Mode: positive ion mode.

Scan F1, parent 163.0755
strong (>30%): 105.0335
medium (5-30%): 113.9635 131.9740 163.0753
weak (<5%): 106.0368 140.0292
The ion is C10H11O2+. Observed at 255 s.
Chance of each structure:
0.05 3-hydroxypropyl benzoate, O=C(OCCCO)c1ccccc1 as [M+H-H2O]+
0.05 Benzoylacetone, CC(=O)CC(=O)c1ccccc1 as [M+H]+
0.04 Allyl benzoate, C=CCOC(=O)c1ccccc1 as [M+H]+
0.86 not listed
Peak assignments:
163.0753 C10H11O2+ precursor
105.0335 C7H5O+ (C3H6O lost)

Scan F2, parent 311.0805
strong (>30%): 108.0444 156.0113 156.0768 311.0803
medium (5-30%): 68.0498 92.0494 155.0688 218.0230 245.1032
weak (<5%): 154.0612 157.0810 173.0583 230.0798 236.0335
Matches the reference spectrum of Sulfadimethoxine. Formula C12H14N4O4S, ion [M+H]+, structure COc1cc(NS(=O)(=O)c2ccc(N)cc2)nc(OC)n1. The isomer Sulfadoxine (COc1ncnc(NS(=O)(=O)c2ccc(N)cc2)c1OC) fits about as well. Observed at 218 s.
Peak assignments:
311.0803 C12H15N4O4S+ precursor
245.1032 C12H13N4O2+ (H2O2S lost)
218.0230 C6H8N3O4S+ (C6H7N lost)
156.0768 C6H10N3O2+
156.0113 C6H6NO2S+
154.0612 C6H8N3O2+
108.0444 C6H6NO+
92.0494 C6H6N+

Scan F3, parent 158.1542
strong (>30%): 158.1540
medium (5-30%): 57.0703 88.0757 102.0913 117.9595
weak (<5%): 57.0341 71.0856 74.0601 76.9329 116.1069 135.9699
Likely formula C9H19NO ([M+H]+, ion C9H20NO+). Observed at 274 s.
Peak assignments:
158.1540 C9H20NO+ precursor
116.1069 C6H14NO+ (C3H6 lost)
102.0913 C5H12NO+ (C4H8 lost)
88.0757 C4H10NO+ (C5H10 lost)
74.0601 C3H8NO+ (C6H12 lost)
71.0856 C5H11+ (C4H9NO lost)
57.0703 C4H9+

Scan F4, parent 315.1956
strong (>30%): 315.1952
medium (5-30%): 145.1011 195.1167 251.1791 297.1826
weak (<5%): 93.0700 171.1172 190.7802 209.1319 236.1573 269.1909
The ion is C20H27O3+. Observed at 263 s.
Chance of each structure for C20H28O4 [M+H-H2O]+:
0.26 CC(C)(O)c1ccc2c(c1)C(O)CC1C(C)(C(=O)O)CCCC21C
0.74 not listed
Peak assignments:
315.1952 C20H27O3+ precursor
269.1909 C19H25O+ (CH2O2 lost)
251.1791 C19H23+ (CH2O2 + H2O lost)
209.1319 C16H17+
195.1167 C15H15+
171.1172 C13H15+
145.1011 C11H13+
93.0700 C7H9+

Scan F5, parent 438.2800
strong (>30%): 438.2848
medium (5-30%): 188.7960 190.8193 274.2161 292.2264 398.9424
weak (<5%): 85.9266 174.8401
Unknown. Observed at 219 s.

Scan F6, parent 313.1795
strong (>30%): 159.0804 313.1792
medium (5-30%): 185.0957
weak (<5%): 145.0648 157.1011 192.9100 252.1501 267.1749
The ion is C20H25O3+. Observed at 276 s.
Peak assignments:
313.1792 C20H25O3+ precursor
185.0957 C13H13O+
159.0804 C11H11O+

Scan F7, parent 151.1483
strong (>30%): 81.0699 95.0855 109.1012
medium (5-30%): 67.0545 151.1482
The ion is C11H19+. Observed at 281 s.
Peak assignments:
151.1482 C11H19+ precursor
109.1012 C8H13+ (C3H6 lost)
95.0855 C7H11+ (C4H8 lost)
81.0699 C6H9+ (C5H10 lost)
67.0545 C5H7+ (C6H12 lost)

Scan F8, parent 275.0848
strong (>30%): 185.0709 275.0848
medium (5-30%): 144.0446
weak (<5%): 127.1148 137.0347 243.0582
Formula C14H14N2O2S ([M+H]+), rings plus double bonds: 9. No structure assigned. Observed at 269 s.
Peak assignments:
275.0848 C14H15N2O2S+ precursor
185.0709 C11H9N2O+ (C3H6OS lost)
144.0446 C9H6NO+

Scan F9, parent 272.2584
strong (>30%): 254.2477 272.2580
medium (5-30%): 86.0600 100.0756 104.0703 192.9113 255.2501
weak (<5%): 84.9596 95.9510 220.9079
Likely formula C16H33NO2 ([M+H]+, ion C16H34NO2+). Observed at 308 s.
Chance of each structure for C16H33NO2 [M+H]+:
0.11 CCCCCCCCCCCCN1CCOC(O)C1 (in silico)
0.89 not listed
Peak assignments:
272.2580 C16H34NO2+ precursor
254.2477 C16H32NO+ (H2O lost)
104.0703 C4H10NO2+
100.0756 C5H10NO+
86.0600 C4H8NO+

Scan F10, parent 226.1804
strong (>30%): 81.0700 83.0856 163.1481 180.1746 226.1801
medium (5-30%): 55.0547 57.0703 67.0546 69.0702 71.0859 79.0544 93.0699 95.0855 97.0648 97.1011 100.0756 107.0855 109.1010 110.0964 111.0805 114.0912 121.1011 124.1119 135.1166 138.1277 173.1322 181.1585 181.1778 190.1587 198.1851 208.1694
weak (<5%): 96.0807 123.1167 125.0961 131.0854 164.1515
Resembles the [M+H-H2O]+ spectrum of FA 13:1;O2 (m/z 227.1642); the precursor differs by +HN -O. That gives C13H24NO2+. Reads as O replaced by NH (such as acid to amide). The scaffold is a hypothesis. Observed at 259 s.
Peak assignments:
226.1801 C13H24NO2+ precursor
181.1585 C12H21O+ (CH3NO lost)
180.1746 C12H22N+ (CH2O2 lost)
163.1481 C12H19+ (CH5NO2 lost)
138.1277 C9H16N+ (C4H8O2 lost)
135.1166 C10H15+ (C3H9NO2 lost)
125.0961 C8H13O+
124.1119 C8H14N+
123.1167 C9H15+
121.1011 C9H13+
114.0912 C6H12NO+
111.0805 C7H11O+
110.0964 C7H12N+
109.1010 C8H13+
107.0855 C8H11+
100.0756 C5H10NO+
97.1011 C7H13+
97.0648 C6H9O+
96.0807 C6H10N+
95.0855 C7H11+
93.0699 C7H9+
83.0856 C6H11+
81.0700 C6H9+
79.0544 C6H7+
71.0859 C5H11+
69.0702 C5H9+
67.0546 C5H7+
57.0703 C4H9+
55.0547 C4H7+

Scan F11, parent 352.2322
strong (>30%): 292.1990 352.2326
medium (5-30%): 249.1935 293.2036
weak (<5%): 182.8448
Unknown. Observed at 215 s.

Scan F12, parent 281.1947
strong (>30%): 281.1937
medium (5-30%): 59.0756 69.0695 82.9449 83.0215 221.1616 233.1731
Unassigned. Observed at 273 s.

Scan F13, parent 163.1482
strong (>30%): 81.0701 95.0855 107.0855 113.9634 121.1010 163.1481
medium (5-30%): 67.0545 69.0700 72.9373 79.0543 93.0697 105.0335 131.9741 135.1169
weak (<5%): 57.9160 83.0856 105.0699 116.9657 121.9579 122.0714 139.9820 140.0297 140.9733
The ion is C12H19+. Possibly formed in the source. Observed at 258 s.
Peak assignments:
163.1481 C12H19+ precursor
135.1169 C10H15+ (C2H4 lost)
121.1010 C9H13+ (C3H6 lost)
107.0855 C8H11+ (C4H8 lost)
105.0699 C8H9+ (C4H10 lost)
95.0855 C7H11+ (C5H8 lost)
93.0697 C7H9+ (C5H10 lost)
83.0856 C6H11+ (C6H8 lost)
81.0701 C6H9+ (C6H10 lost)
79.0543 C6H7+ (C6H12 lost)
69.0700 C5H9+ (C7H10 lost)
67.0545 C5H7+ (C7H12 lost)

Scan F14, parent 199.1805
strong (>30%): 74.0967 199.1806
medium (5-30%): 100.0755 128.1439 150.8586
Likely formula C11H22N2O ([M+H]+, ion C11H23N2O+). Observed at 223 s.
Chance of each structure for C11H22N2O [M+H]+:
0.44 3-cyclohexyl-1,1-diethylurea, CCN(CC)C(=O)NC1CCCCC1
0.56 not listed
Peak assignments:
199.1806 C11H23N2O+ precursor
128.1439 C8H18N+ (C3H5NO lost)
100.0755 C5H10NO+ (C6H13N lost)
74.0967 C4H12N+

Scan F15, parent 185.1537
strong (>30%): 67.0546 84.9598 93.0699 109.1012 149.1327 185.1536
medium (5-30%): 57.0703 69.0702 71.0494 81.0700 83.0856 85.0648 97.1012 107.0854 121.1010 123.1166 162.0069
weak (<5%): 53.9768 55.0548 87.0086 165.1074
The ion is C11H21O2+. Observed at 260 s.
Chance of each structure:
0.11 undecane-2,10-dione, CC(=O)CCCCCCCC(C)=O as [M+H]+
0.04 4,6-dihydroxy-9-methyldecan-2-one, CC(=O)CC(O)CC(O)CCC(C)C as [M+H-H2O]+
0.85 not listed
Peak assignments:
185.1536 C11H21O2+ precursor
149.1327 C11H17+ (2 H2O lost)
123.1166 C9H15+ (C2H6O2 lost)
121.1010 C9H13+ (C2H8O2 lost)
109.1012 C8H13+ (C3H8O2 lost)
107.0854 C8H11+ (C3H10O2 lost)
97.1012 C7H13+ (C4H8O2 lost)
93.0699 C7H9+ (C4H12O2 lost)
85.0648 C5H9O+
83.0856 C6H11+
81.0700 C6H9+
71.0494 C4H7O+
69.0702 C5H9+
67.0546 C5H7+
57.0703 C4H9+
55.0548 C4H7+

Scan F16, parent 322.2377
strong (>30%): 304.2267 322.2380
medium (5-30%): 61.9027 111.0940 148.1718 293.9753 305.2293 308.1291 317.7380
The ion is C19H32NO3+. Observed at 262 s.
Chance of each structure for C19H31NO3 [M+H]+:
0.11 CCCCCCCCC1CCC(O)c2[nH]c(C)c(OC)c(=O)c21
0.04 CCCCCCCCC1CCCc2[nH]c(CO)c(OC)c(=O)c21
0.85 not listed
Peak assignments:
322.2380 C19H32NO3+ precursor
304.2267 C19H30NO2+ (H2O lost)

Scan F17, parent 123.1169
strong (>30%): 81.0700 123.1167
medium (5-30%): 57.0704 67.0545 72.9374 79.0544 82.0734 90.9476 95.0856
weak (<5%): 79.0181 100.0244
The ion is C9H15+. Observed at 224 s.
Peak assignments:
123.1167 C9H15+ precursor
95.0856 C7H11+ (C2H4 lost)
81.0700 C6H9+ (C3H6 lost)
79.0544 C6H7+ (C3H8 lost)
67.0545 C5H7+ (C4H8 lost)
57.0704 C4H9+ (C5H6 lost)

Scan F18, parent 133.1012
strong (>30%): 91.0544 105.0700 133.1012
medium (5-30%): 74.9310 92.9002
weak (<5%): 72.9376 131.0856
The ion is C10H13+. Observed at 225 s.
Peak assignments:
133.1012 C10H13+ precursor
105.0700 C8H9+ (C2H4 lost)
91.0544 C7H7+ (C3H6 lost)

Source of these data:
Species: Mus musculus
MS platform: Q Exactive
Study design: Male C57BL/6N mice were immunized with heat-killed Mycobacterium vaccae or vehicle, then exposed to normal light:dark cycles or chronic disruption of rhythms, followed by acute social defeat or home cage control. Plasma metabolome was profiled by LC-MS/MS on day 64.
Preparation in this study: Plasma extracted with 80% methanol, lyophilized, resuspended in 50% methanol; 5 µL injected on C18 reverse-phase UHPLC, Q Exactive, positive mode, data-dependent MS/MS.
Time: day 64
Method: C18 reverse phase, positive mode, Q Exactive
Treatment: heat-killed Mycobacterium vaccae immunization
Material: blood plasma
Setting: normal light:dark cycle
Strain: C57BL/6N
Social defeat: no (home cage control)
Latitude and longitude as deposited: 40.10 N, 107.25 W
Title: ONR Primary - plasma
